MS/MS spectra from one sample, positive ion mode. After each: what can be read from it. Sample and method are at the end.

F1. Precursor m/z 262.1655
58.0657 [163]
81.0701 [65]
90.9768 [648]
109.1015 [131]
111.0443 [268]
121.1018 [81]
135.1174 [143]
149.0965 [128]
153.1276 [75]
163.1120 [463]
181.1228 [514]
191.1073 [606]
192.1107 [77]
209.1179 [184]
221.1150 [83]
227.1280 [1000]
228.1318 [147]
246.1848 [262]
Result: Likely formula C12H20O5 ([M+NH4]+, ion C12H24NO5+). It comes off at 178 s.
Possible structures for C12H20O5 [M+NH4]+ (probability): 4-Oxododecanedioic acid, O=C(O)CCCCCCCC(=O)CCC(=O)O (0.30) | 6-Oxododecanedioic acid, O=C(O)CCCCCC(=O)CCCCC(=O)O (0.04) | something else (0.66)
Annotated peaks: 81.0701 C6H9+ | 109.1015 C8H13+ | 111.0443 C6H7O2+ | 121.1018 C9H13+ | 135.1174 C10H15+ | 149.0965 C10H13O+ | 153.1276 C10H17O+ | 163.1120 C11H15O+ | 181.1228 C11H17O2+ | 191.1073 C12H15O2+ | 209.1179 C12H17O3+ | 227.1280 C12H19O4+

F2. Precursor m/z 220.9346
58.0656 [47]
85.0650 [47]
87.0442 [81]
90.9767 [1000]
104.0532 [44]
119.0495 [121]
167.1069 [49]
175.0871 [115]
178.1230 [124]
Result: No annotation. It comes off at 79 s.

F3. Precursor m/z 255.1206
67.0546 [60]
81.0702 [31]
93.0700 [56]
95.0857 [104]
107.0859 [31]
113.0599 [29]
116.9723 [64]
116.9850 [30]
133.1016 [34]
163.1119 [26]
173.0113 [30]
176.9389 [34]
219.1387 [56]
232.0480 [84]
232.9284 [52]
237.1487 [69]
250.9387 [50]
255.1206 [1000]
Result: Likely formula C11H20O5 ([M+Na]+, ion C11H20NaO5+). Another ion of the same compound would help confirm this. It comes off at 182 s.
Annotated peaks: 67.0546 C5H7+ | 81.0702 C6H9+ | 93.0700 C7H9+ | 95.0857 C7H11+ | 107.0859 C8H11+ | 113.0599 C6H9O2+ | 133.1016 C10H13+ | 163.1119 C11H15O+ | 255.1206 C11H20NaO5+ (precursor)

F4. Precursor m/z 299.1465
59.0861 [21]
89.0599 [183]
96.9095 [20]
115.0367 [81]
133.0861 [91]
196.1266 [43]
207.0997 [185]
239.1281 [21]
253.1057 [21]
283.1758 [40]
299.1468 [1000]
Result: Likely formula C13H24O6 ([M+Na]+, ion C13H24NaO6+). It comes off at 102 s.
Annotated peaks: 59.0861 C4H11+ | 89.0599 C4H9O2+ | 115.0367 C3H8NaO3+ | 133.0861 C6H13O3+ | 207.0997 C10H16NaO3+ | 239.1281 C13H19O4+ | 253.1057 C11H18NaO5+ | 299.1468 C13H24NaO6+ (precursor)

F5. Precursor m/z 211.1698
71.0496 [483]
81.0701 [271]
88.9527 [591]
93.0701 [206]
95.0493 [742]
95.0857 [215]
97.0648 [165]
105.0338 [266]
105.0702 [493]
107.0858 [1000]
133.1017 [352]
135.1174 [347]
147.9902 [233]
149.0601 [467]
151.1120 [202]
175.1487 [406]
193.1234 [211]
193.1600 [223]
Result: Likely formula C13H22O2 ([M+H]+, ion C13H23O2+). It comes off at 173 s.
Annotated peaks: 71.0496 C4H7O+ | 81.0701 C6H9+ | 93.0701 C7H9+ | 95.0493 C6H7O+ | 95.0857 C7H11+ | 97.0648 C6H9O+ | 105.0702 C8H9+ | 107.0858 C8H11+ | 133.1017 C10H13+ | 135.1174 C10H15+ | 151.1120 C10H15O+ | 175.1487 C13H19+ | 193.1600 C13H21O+

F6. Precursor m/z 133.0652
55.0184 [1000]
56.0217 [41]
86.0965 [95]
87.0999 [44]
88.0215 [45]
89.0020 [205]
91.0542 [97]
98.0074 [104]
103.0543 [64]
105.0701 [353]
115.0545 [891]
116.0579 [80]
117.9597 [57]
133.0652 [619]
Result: C9H8O, [M+H]+: cinnamaldehyde or an isomer (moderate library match). O=CC=Cc1ccccc1. It comes off at 207 s.
Annotated peaks: 55.0184 C3H3O+ | 91.0542 C7H7+ | 103.0543 C8H7+ | 105.0701 C8H9+ | 115.0545 C9H7+ | 133.0652 C9H9O+ (precursor)

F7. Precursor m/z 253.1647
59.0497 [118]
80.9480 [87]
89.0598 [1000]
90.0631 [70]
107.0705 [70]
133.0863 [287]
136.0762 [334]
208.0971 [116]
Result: Likely formula C11H24O6 ([M+H]+, ion C11H25O6+). Likely class: Organooxygen compounds. It comes off at 95 s.
Possible structures for C11H24O6 [M+H]+ (probability): CC(CO)OCCOCCOCCOCCO (in silico) (0.11) | something else (0.89)
Annotated peaks: 59.0497 C3H7O+ | 89.0598 C4H9O2+ | 107.0705 C4H11O3+ | 133.0863 C6H13O3+

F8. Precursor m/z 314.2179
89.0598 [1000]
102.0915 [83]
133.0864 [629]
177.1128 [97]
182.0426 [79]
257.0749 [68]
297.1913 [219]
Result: Likely formula C13H28O7 ([M+NH4]+, ion C13H32NO7+). Likely class: Organooxygen compounds. It comes off at 111 s.
Possible structures for C13H28O7 [M+NH4]+ (probability): hexaethylene glycol monomethyl ether, COCCOCCOCCOCCOCCOCCO (0.30) | OCCCOCCOCCOCCOCCOCCO (0.25) | CC(O)COCCOCCOCCOCCOCCO (0.07) | something else (0.38)
Annotated peaks: 89.0598 C4H9O2+ | 133.0864 C6H13O3+ | 297.1913 C13H29O7+

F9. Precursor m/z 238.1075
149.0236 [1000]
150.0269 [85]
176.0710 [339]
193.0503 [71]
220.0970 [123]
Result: Likely formula C12H15NO4 ([M+H]+, ion C12H16NO4+). Likely class: Benzene and substituted derivatives. It comes off at 125 s.
Possible structures for C12H15NO4 [M+H]+ (probability): CN(C)C(=O)c1ccccc1C(=O)OCCO (in silico) (0.20) | something else (0.80)
Annotated peaks: 149.0236 C8H5O3+ | 176.0710 C10H10NO2+ | 193.0503 C10H9O4+ | 220.0970 C12H14NO3+

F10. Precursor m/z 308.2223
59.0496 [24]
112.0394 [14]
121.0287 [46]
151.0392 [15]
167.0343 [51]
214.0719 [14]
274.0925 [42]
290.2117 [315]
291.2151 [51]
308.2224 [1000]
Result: Likely formula C18H29NO3 ([M+H]+, ion C18H30NO3+). It comes off at 204 s.
Possible structures for C18H29NO3 [M+H]+ (probability): O=C(O)CC1(CN2CC3(CCCCC3)CC2=O)CCCCC1 (0.32) | something else (0.68)
Annotated peaks: 59.0496 C3H7O+ | 112.0394 C5H6NO2+ | 121.0287 C7H5O2+ | 151.0392 C8H7O3+ | 290.2117 C18H28NO2+ | 308.2224 C18H30NO3+ (precursor)

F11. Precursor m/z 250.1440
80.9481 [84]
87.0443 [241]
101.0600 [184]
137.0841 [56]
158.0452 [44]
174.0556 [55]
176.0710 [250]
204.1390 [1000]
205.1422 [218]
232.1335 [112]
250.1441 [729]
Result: Composition C14H20NO3+; not identified further. It comes off at 122 s.
Annotated peaks: 87.0443 C4H7O2+ | 101.0600 C5H9O2+ | 176.0710 C10H10NO2+ | 204.1390 C13H18NO+ | 232.1335 C14H18NO2+ | 250.1441 C14H20NO3+ (precursor)

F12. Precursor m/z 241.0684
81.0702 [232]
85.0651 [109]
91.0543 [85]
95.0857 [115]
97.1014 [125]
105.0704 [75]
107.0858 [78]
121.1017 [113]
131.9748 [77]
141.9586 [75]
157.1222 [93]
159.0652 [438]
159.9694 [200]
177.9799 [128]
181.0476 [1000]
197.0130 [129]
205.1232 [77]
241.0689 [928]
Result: Composition C9H14NaO6+; not identified further. It comes off at 149 s.
Possible structures for C9H14O6 [M+Na]+ (probability): triacetin, CC(=O)OCC(COC(C)=O)OC(C)=O (0.26) | 3,3-diacetyloxypropyl acetate, CC(=O)OCCC(OC(C)=O)OC(C)=O (0.07) | something else (0.67)
Annotated peaks: 81.0702 C6H9+ | 85.0651 C5H9O+ | 91.0543 C7H7+ | 95.0857 C7H11+ | 105.0704 C8H9+ | 159.0652 C7H11O4+ | 181.0476 C7H10NaO4+ | 241.0689 C9H14NaO6+ (precursor)

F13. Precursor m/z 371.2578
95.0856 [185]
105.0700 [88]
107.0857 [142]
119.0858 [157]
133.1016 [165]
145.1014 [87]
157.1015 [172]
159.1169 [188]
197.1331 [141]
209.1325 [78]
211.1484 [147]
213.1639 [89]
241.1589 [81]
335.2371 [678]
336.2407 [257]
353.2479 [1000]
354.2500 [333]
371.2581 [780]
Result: Composition C24H35O3+; not identified further. It comes off at 237 s.
Annotated peaks: 95.0856 C7H11+ | 105.0700 C8H9+ | 107.0857 C8H11+ | 119.0858 C9H11+ | 133.1016 C10H13+ | 145.1014 C11H13+ | 157.1015 C12H13+ | 159.1169 C12H15+ | 197.1331 C15H17+ | 209.1325 C16H17+ | 211.1484 C16H19+ | 213.1639 C16H21+ | 241.1589 C17H21O+ | 335.2371 C24H31O+ | 353.2479 C24H33O2+ | 371.2581 C24H35O3+ (precursor)

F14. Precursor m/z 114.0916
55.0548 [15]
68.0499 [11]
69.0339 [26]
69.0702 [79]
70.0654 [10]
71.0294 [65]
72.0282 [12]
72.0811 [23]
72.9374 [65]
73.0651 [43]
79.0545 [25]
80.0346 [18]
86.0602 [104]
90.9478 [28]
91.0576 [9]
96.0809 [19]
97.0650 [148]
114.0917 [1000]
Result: Composition C6H12NO+; not identified further. It comes off at 53 s.
Annotated peaks: 55.0548 C4H7+ | 68.0499 C4H6N+ | 69.0339 C4H5O+ | 69.0702 C5H9+ | 70.0654 C4H8N+ | 72.0811 C4H10N+ | 73.0651 C4H9O+ | 79.0545 C6H7+ | 86.0602 C4H8NO+ | 96.0809 C6H10N+ | 97.0650 C6H9O+ | 114.0917 C6H12NO+ (precursor)

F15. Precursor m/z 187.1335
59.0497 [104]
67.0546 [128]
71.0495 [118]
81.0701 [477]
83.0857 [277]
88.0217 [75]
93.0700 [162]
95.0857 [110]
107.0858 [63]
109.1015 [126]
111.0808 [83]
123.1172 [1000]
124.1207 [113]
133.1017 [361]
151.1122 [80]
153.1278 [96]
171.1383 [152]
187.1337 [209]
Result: Likely formula C10H18O3 ([M+H]+, ion C10H19O3+). It comes off at 190 s.
Annotated peaks: 59.0497 C3H7O+ | 67.0546 C5H7+ | 71.0495 C4H7O+ | 81.0701 C6H9+ | 83.0857 C6H11+ | 93.0700 C7H9+ | 95.0857 C7H11+ | 107.0858 C8H11+ | 109.1015 C8H13+ | 111.0808 C7H11O+ | 123.1172 C9H15+ | 133.1017 C10H13+ | 151.1122 C10H15O+ | 187.1337 C10H19O3+ (precursor)

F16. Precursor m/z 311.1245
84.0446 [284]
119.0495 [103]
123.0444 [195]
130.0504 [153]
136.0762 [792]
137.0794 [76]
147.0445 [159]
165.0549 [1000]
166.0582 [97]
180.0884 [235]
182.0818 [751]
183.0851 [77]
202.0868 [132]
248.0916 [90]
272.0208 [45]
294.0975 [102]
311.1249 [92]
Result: C14H18N2O6, seen as [M+H]+. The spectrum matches Glutamyltyrosine, NC(CCC(=O)NC(Cc1ccc(O)cc1)C(=O)O)C(=O)O (MSI level 2). It comes off at 36 s.
Annotated peaks: 84.0446 C4H6NO+ | 119.0495 C8H7O+ | 123.0444 C7H7O2+ | 130.0504 C5H8NO3+ (*C(=O)CCC(N)C(=O)O) | 136.0762 C8H10NO+ tyrosine immonium | 147.0445 C9H7O2+ | 165.0549 C9H9O3+ (*C(Cc1ccc(O)cc1)C(=O)O) | 182.0818 C9H12NO3+ (*NC(Cc1ccc(O)cc1)C(=O)O) | 202.0868 C12H12NO2+ | 248.0916 C13H14NO4+ | 294.0975 C14H16NO6+ | 311.1249 C14H19N2O6+ (precursor)

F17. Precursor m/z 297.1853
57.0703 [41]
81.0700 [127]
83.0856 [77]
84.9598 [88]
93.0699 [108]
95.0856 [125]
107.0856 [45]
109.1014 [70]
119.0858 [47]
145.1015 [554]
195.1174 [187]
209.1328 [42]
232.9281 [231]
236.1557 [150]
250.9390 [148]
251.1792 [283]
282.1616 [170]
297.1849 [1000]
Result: Composition C20H25O2+; not identified further. It comes off at 234 s.
Annotated peaks: 57.0703 C4H9+ | 81.0700 C6H9+ | 83.0856 C6H11+ | 93.0699 C7H9+ | 95.0856 C7H11+ | 107.0856 C8H11+ | 109.1014 C8H13+ | 119.0858 C9H11+ | 145.1015 C11H13+ | 195.1174 C15H15+ | 209.1328 C16H17+ | 236.1557 C18H20+• | 251.1792 C19H23+ | 282.1616 C19H22O2+• | 297.1849 C20H25O2+ (precursor)

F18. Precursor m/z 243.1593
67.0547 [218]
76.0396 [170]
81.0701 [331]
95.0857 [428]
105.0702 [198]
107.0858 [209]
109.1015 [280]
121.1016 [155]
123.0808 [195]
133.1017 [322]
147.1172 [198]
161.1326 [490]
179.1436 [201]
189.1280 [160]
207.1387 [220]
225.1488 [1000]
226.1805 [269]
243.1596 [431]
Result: Composition C13H23O4+; not identified further. It comes off at 190 s.
Annotated peaks: 67.0547 C5H7+ | 81.0701 C6H9+ | 95.0857 C7H11+ | 105.0702 C8H9+ | 107.0858 C8H11+ | 109.1015 C8H13+ | 121.1016 C9H13+ | 123.0808 C8H11O+ | 133.1017 C10H13+ | 147.1172 C11H15+ | 161.1326 C12H17+ | 179.1436 C12H19O+ | 189.1280 C13H17O+ | 207.1387 C13H19O2+ | 225.1488 C13H21O3+ | 243.1596 C13H23O4+ (precursor)

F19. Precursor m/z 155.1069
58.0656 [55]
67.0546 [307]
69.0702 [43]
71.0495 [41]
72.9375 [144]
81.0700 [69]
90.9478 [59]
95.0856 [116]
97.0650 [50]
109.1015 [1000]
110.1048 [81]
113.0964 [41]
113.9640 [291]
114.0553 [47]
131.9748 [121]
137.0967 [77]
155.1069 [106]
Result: Composition C9H15O2+; not identified further. It comes off at 158 s.
Annotated peaks: 67.0546 C5H7+ | 69.0702 C5H9+ | 71.0495 C4H7O+ | 81.0700 C6H9+ | 95.0856 C7H11+ | 97.0650 C6H9O+ | 109.1015 C8H13+ | 113.0964 C7H13O+ | 137.0967 C9H13O+ | 155.1069 C9H15O2+ (precursor)

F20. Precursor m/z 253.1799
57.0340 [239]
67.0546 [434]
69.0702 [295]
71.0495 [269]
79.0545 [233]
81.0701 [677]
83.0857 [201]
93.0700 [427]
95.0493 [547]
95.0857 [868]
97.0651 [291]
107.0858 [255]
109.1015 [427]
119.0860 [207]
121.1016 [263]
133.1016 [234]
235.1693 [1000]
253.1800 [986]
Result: Composition C15H25O3+; not identified further. It comes off at 244 s.
Annotated peaks: 57.0340 C3H5O+ | 67.0546 C5H7+ | 69.0702 C5H9+ | 71.0495 C4H7O+ | 79.0545 C6H7+ | 81.0701 C6H9+ | 83.0857 C6H11+ | 93.0700 C7H9+ | 95.0493 C6H7O+ | 95.0857 C7H11+ | 97.0651 C6H9O+ | 107.0858 C8H11+ | 109.1015 C8H13+ | 119.0860 C9H11+ | 121.1016 C9H13+ | 133.1016 C10H13+ | 235.1693 C15H23O2+ | 253.1800 C15H25O3+ (precursor)

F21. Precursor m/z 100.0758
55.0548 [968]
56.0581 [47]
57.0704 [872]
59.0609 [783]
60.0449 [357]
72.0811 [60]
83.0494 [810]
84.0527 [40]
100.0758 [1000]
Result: Composition C5H10NO+; not identified further. It comes off at 168 s.
Annotated peaks: 55.0548 C4H7+ | 57.0704 C4H9+ | 60.0449 C2H6NO+ | 72.0811 C4H10N+ | 83.0494 C5H7O+ | 100.0758 C5H10NO+ (precursor)

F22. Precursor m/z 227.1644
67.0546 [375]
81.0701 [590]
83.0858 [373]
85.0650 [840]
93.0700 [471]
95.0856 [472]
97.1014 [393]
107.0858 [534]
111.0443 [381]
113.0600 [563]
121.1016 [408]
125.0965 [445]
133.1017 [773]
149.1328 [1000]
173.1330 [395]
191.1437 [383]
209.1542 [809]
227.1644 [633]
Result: Composition C13H23O3+; not identified further. It comes off at 187 s.
Annotated peaks: 67.0546 C5H7+ | 81.0701 C6H9+ | 83.0858 C6H11+ | 85.0650 C5H9O+ | 93.0700 C7H9+ | 95.0856 C7H11+ | 97.1014 C7H13+ | 107.0858 C8H11+ | 111.0443 C6H7O2+ | 113.0600 C6H9O2+ | 121.1016 C9H13+ | 125.0965 C8H13O+ | 133.1017 C10H13+ | 149.1328 C11H17+ | 173.1330 C13H17+ | 191.1437 C13H19O+ | 209.1542 C13H21O2+ | 227.1644 C13H23O3+ (precursor)

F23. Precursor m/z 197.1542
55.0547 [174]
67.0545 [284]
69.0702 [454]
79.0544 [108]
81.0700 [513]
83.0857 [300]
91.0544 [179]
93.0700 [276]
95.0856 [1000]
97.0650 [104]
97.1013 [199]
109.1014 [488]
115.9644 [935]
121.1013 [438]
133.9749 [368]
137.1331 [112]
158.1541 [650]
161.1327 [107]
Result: Composition C12H21O2+; not identified further. It comes off at 242 s.
Annotated peaks: 55.0547 C4H7+ | 67.0545 C5H7+ | 69.0702 C5H9+ | 79.0544 C6H7+ | 81.0700 C6H9+ | 83.0857 C6H11+ | 91.0544 C7H7+ | 93.0700 C7H9+ | 95.0856 C7H11+ | 97.0650 C6H9O+ | 97.1013 C7H13+ | 109.1014 C8H13+ | 121.1013 C9H13+ | 137.1331 C10H17+ | 161.1327 C12H17+

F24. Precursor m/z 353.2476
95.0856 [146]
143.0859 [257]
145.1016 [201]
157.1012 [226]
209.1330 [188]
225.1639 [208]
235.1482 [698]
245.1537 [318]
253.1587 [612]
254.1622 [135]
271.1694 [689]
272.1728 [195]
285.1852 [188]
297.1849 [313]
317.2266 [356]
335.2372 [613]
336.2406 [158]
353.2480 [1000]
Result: Composition C24H33O2+; not identified further. It comes off at 237 s.
Annotated peaks: 95.0856 C7H11+ | 143.0859 C11H11+ | 145.1016 C11H13+ | 157.1012 C12H13+ | 209.1330 C16H17+ | 225.1639 C17H21+ | 235.1482 C18H19+ | 245.1537 C16H21O2+ | 253.1587 C18H21O+ | 271.1694 C18H23O2+ | 285.1852 C19H25O2+ | 297.1849 C20H25O2+ | 317.2266 C24H29+ | 335.2372 C24H31O+ | 353.2480 C24H33O2+ (precursor)

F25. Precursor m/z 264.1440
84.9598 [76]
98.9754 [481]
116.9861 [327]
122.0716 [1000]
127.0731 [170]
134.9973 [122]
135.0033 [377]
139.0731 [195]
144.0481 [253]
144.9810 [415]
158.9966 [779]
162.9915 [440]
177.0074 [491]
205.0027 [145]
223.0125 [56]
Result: No confident match or formula. It comes off at 66 s.

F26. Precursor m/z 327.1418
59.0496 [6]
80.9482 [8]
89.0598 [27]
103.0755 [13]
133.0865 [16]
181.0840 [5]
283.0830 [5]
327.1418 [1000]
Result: Likely formula C14H24O7 ([M+Na]+, ion C14H24NaO7+). Another ion of the same compound would help confirm this. It comes off at 132 s.
Annotated peaks: 59.0496 C3H7O+ | 89.0598 C4H9O2+ | 103.0755 C5H11O2+ | 133.0865 C6H13O3+ | 181.0840 C8H14NaO3+ | 327.1418 C14H24NaO7+ (precursor)

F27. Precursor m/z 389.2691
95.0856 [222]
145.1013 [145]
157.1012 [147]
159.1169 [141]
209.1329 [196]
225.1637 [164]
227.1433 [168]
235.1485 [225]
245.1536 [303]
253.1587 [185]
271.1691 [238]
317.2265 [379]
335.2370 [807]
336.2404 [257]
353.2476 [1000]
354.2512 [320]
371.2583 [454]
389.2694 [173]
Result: Composition C24H37O4+; not identified further. It comes off at 235 s.
Annotated peaks: 95.0856 C7H11+ | 145.1013 C11H13+ | 157.1012 C12H13+ | 159.1169 C12H15+ | 209.1329 C16H17+ | 225.1637 C17H21+ | 227.1433 C16H19O+ | 245.1536 C16H21O2+ | 271.1691 C18H23O2+ | 317.2265 C24H29+ | 335.2370 C24H31O+ | 353.2476 C24H33O2+ | 371.2583 C24H35O3+ | 389.2694 C24H37O4+ (precursor)

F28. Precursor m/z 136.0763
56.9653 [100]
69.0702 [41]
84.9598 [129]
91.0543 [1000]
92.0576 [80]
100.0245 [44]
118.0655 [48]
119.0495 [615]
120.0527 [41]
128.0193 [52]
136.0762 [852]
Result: Composition C8H10NO+; not identified further. May be an in-source fragment. It comes off at 27 s.
Annotated peaks: 69.0702 C5H9+ | 91.0543 C7H7+ | 118.0655 C8H8N+ | 119.0495 C8H7O+ | 136.0762 C8H10NO+ (precursor)

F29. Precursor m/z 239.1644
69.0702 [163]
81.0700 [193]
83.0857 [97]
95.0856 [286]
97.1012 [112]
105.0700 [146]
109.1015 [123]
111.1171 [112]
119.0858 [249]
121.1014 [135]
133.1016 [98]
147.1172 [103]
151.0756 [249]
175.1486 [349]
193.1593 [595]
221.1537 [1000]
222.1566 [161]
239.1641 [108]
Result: Formula C14H22O3, ion [M+H]+. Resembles 3,4-Dimethyl-5-pentyl-2-furanpropanoic acid (CCCCCc1oc(CCC(=O)O)c(C)c1C) but not peak for peak; possibly an isomer. It comes off at 246 s.
Annotated peaks: 69.0702 C5H9+ | 81.0700 C6H9+ | 95.0856 C7H11+ | 105.0700 C8H9+ | 109.1015 C8H13+ | 119.0858 C9H11+ | 133.1016 C10H13+ | 147.1172 C11H15+ | 151.0756 C9H11O2+ | 175.1486 C13H19+ | 193.1593 C13H21O+ | 221.1537 C14H21O2+ | 239.1641 C14H23O3+ (precursor)

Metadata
Sample origin: Mus musculus
Instrument: Q Exactive
Time: 10 weeks
Material: blood plasma
Dataset: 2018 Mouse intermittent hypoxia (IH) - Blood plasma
